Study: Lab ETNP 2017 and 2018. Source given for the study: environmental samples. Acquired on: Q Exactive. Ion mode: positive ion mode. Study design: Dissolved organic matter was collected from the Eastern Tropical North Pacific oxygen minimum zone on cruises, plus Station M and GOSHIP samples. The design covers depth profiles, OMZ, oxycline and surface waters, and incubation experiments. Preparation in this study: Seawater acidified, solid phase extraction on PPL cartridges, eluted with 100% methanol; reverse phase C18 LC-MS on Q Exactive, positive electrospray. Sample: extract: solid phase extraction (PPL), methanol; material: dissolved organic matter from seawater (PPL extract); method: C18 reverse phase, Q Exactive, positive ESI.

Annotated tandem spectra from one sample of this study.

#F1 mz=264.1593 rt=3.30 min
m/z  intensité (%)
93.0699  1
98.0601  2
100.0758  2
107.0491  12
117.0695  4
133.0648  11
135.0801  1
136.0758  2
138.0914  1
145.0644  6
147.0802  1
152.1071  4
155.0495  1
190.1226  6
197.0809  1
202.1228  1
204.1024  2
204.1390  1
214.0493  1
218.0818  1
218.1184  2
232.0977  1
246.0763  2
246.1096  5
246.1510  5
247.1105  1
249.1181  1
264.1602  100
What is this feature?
Composition C15H22NO3+; not identified further.
Fragment ions: m/z 93.0699 C7H9+; m/z 98.0601 C5H8NO+; m/z 100.0758 C5H10NO+; m/z 107.0491 C7H7O+; m/z 117.0695 C9H9+; m/z 133.0648 C9H9O+; m/z 135.0801 C9H11O+; m/z 136.0758 C8H10NO+; m/z 138.0914 C8H12NO+; m/z 145.0644 C10H9O+; m/z 147.0802 C10H11O+; m/z 152.1071 C9H14NO+; m/z 190.1226 C12H16NO+ (loss of C3H6O2); m/z 202.1228 C13H16NO+ (loss of C2H6O2); m/z 204.1024 C12H14NO2+ (loss of C3H8O); m/z 204.1390 C13H18NO+ (loss of C2H4O2); m/z 218.1184 C13H16NO2+ (loss of C2H6O); m/z 264.1602 C15H22NO3+ precursor

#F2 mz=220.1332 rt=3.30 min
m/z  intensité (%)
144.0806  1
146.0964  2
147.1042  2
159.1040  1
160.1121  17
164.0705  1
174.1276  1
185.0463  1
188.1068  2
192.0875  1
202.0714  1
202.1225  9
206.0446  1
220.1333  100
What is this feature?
Ion C13H18NO2+, likely [M+H]+ of C13H17NO2; structure open.
Fragment ions: m/z 146.0964 C10H12N+ (loss of C3H6O2); m/z 147.1042 C10H13N+•; m/z 160.1121 C11H14N+ (loss of C2H4O2); m/z 164.0705 C9H10NO2+ (loss of C4H8); m/z 174.1276 C12H16N+ (loss of CH2O2); m/z 188.1068 C12H14NO+ (loss of CH4O); m/z 202.1225 C13H16NO+ (loss of H2O); m/z 220.1333 C13H18NO2+ precursor

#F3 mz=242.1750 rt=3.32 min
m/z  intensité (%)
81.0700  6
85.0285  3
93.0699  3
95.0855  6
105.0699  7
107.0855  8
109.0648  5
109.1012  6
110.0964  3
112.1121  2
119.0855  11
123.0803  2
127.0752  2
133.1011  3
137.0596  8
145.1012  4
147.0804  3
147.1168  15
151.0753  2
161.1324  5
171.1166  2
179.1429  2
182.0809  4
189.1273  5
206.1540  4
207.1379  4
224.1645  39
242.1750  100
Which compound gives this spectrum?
Ion C13H24NO3+, likely [M+H]+ of C13H23NO3; structure open.
Fragment ions: m/z 81.0700 C6H9+; m/z 85.0285 C4H5O2+; m/z 93.0699 C7H9+; m/z 95.0855 C7H11+; m/z 105.0699 C8H9+; m/z 107.0855 C8H11+; m/z 109.0648 C7H9O+; m/z 109.1012 C8H13+; m/z 110.0964 C7H12N+; m/z 112.1121 C7H14N+; m/z 119.0855 C9H11+; m/z 123.0803 C8H11O+; m/z 127.0752 C7H11O2+; m/z 133.1011 C10H13+; m/z 145.1012 C11H13+ (loss of C2H11NO3); m/z 147.0804 C10H11O+ (loss of C3H13NO2); m/z 147.1168 C11H15+ (loss of C2H9NO3); m/z 161.1324 C12H17+ (loss of CH7NO3); m/z 171.1166 C13H15+ (loss of H9NO3); m/z 179.1429 C12H19O+ (loss of CH5NO2); m/z 189.1273 C13H17O+ (loss of 2 H2O + NH3); m/z 206.1540 C13H20NO+ (loss of 2 H2O); m/z 207.1379 C13H19O2+ (loss of H2O + NH3); m/z 224.1645 C13H22NO2+ (loss of H2O); m/z 242.1750 C13H24NO3+ precursor

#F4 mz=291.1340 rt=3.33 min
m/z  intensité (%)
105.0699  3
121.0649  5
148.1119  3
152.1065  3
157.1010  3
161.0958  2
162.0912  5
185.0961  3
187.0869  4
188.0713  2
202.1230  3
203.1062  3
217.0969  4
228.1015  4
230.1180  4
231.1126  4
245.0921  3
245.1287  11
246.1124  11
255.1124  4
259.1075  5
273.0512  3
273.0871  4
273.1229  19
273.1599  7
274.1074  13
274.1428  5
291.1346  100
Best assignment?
Composition C15H19N2O4+; not identified further.
Fragment ions: m/z 105.0699 C8H9+; m/z 121.0649 C8H9O+; m/z 148.1119 C10H14N+; m/z 152.1065 C9H14NO+; m/z 157.1010 C12H13+; m/z 161.0958 C11H13O+; m/z 162.0912 C10H12NO+; m/z 185.0961 C13H13O+; m/z 187.0869 C11H11N2O+; m/z 188.0713 C11H10NO2+; m/z 202.1230 C13H16NO+ (loss of C2H3NO3); m/z 203.1062 C13H15O2+ (loss of C2H4N2O2); m/z 217.0969 C12H13N2O2+ (loss of C3H6O2); m/z 228.1015 C14H14NO2+ (loss of CH5NO2); m/z 230.1180 C14H16NO2+ (loss of CH3NO2); m/z 231.1126 C13H15N2O2+ (loss of C2H4O2); m/z 245.0921 C13H13N2O3+ (loss of C2H6O); m/z 245.1287 C14H17N2O2+ (loss of CH2O2); m/z 246.1124 C14H16NO3+ (loss of CH3NO); m/z 255.1124 C15H15N2O2+ (loss of 2 H2O); m/z 259.1075 C14H15N2O3+ (loss of CH4O); m/z 273.1229 C15H17N2O3+ (loss of H2O); m/z 274.1074 C15H16NO4+ (loss of NH3); m/z 291.1346 C15H19N2O4+ precursor

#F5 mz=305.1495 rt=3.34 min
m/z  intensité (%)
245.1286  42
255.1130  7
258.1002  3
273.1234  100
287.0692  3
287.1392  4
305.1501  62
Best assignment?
Composition C16H21N2O4+; not identified further.
Fragment ions: m/z 245.1286 C14H17N2O2+ (loss of C2H4O2); m/z 255.1130 C15H15N2O2+ (loss of CH6O2); m/z 273.1234 C15H17N2O3+ (loss of CH4O); m/z 305.1501 C16H21N2O4+ precursor

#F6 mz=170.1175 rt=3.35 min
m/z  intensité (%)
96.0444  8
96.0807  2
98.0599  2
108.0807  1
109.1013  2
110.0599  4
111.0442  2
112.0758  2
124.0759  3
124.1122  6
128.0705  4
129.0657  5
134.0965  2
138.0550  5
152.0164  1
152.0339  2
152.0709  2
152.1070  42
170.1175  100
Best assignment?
Ion C9H16NO2+, likely [M+H]+ of C9H15NO2; structure open.
Fragment ions: m/z 96.0444 C5H6NO+ (loss of C4H10O); m/z 96.0807 C6H10N+ (loss of C3H6O2); m/z 98.0599 C5H8NO+ (loss of C4H8O); m/z 109.1013 C8H13+ (loss of CH3NO2); m/z 110.0599 C6H8NO+ (loss of C3H8O); m/z 111.0442 C6H7O2+ (loss of C3H9N); m/z 112.0758 C6H10NO+ (loss of C3H6O); m/z 124.0759 C7H10NO+ (loss of C2H6O); m/z 124.1122 C8H14N+ (loss of CH2O2); m/z 128.0705 C6H10NO2+ (loss of C3H6); m/z 134.0965 C9H12N+ (loss of 2 H2O); m/z 152.1070 C9H14NO+ (loss of H2O); m/z 170.1175 C9H16NO2+ precursor

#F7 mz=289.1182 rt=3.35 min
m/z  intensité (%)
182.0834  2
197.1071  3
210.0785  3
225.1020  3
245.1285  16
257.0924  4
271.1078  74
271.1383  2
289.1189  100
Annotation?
Ion C15H17N2O4+, likely [M+H]+ of C15H16N2O4; structure open.
Fragment ions: m/z 197.1071 C13H13N2+ (loss of C2H4O4); m/z 245.1285 C14H17N2O2+ (loss of CO2); m/z 257.0924 C14H13N2O3+ (loss of CH4O); m/z 271.1078 C15H15N2O3+ (loss of H2O); m/z 289.1189 C15H17N2O4+ precursor

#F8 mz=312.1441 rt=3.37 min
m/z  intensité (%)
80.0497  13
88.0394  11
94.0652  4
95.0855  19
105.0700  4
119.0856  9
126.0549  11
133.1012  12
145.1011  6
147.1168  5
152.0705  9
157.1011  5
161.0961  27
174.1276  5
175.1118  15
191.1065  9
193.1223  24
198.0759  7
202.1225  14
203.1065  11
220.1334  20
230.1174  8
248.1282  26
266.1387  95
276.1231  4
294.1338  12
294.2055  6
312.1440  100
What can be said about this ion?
Level 2: 3-Pyrrolidineacetic acid, 2-carboxy-4-[(1Z,3E,5R)-5-carboxy-1-methyl-1,3-hexadien-1-yl]-, (2S,3S,4S)- | C15H21NO6 | [M+H]+ | CC(=CC=CC(C)C(=O)O)C1CNC(C(=O)O)C1CC(=O)O No standard was run, so an isomer is possible.
Fragment ions: m/z 80.0497 C5H6N+; m/z 88.0394 C3H6NO2+; m/z 94.0652 C6H8N+; m/z 95.0855 C7H11+; m/z 105.0700 C8H9+; m/z 119.0856 C9H11+; m/z 126.0549 C6H8NO2+; m/z 133.1012 C10H13+; m/z 145.1011 C11H13+; m/z 147.1168 C11H15+; m/z 152.0705 C8H10NO2+; m/z 157.1011 C12H13+; m/z 161.0961 C11H13O+; m/z 174.1276 C12H16N+; m/z 175.1118 C12H15O+; m/z 191.1065 C12H15O2+; m/z 193.1223 C12H17O2+; m/z 198.0759 C9H12NO4+; m/z 202.1225 C13H16NO+; m/z 203.1065 C13H15O2+; m/z 220.1334 C13H18NO2+ (loss of C2H4O4); m/z 230.1174 C14H16NO2+ (loss of CH6O4); m/z 248.1282 C14H18NO3+ (loss of CH2O2 + H2O); m/z 266.1387 C14H20NO4+ (loss of CH2O2); m/z 276.1231 C15H18NO4+ (loss of 2 H2O); m/z 294.1338 C15H20NO5+ (loss of H2O); m/z 312.1440 C15H22NO6+ precursor
